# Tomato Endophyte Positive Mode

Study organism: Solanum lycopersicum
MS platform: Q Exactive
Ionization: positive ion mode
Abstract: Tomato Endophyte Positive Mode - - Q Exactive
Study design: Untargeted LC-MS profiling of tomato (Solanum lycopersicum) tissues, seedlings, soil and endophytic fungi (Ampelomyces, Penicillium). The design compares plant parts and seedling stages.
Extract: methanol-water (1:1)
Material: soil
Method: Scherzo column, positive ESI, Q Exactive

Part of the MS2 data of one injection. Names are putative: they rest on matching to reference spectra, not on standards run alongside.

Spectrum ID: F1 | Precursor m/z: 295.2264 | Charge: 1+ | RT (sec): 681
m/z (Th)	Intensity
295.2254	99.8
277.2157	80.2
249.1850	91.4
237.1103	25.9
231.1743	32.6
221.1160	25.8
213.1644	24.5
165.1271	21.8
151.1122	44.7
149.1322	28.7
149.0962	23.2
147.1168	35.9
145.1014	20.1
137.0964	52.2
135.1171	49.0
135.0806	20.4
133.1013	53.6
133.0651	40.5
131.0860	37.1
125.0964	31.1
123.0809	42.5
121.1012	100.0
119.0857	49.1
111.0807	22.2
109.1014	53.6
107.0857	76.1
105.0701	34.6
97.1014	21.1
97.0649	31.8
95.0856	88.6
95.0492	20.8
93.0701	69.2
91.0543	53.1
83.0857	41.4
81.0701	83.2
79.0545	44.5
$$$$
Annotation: C18H30O3, [M+H]+: FA 18:3;O or an isomer (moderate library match). Belongs to fatty acid.

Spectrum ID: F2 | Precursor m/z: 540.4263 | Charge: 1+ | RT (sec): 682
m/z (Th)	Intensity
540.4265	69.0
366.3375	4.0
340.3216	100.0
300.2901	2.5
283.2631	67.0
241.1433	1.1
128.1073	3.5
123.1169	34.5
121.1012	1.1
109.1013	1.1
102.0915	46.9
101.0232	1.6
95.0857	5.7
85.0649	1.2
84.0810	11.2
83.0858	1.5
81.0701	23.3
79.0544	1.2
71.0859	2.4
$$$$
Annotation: Composition C31H58NO6+; not identified further. Class: Fatty Acyls.

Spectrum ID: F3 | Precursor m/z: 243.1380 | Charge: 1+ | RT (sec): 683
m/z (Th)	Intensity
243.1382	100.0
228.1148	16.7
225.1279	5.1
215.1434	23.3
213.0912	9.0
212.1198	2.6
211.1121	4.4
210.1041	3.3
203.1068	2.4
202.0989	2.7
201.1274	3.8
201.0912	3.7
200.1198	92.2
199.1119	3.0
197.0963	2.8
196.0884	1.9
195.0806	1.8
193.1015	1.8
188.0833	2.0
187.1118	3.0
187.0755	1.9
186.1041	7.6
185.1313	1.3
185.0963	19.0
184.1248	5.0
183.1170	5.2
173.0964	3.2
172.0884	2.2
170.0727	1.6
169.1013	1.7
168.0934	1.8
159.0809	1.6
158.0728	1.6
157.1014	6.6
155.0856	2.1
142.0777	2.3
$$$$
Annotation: Composition C16H19O2+; not identified further.
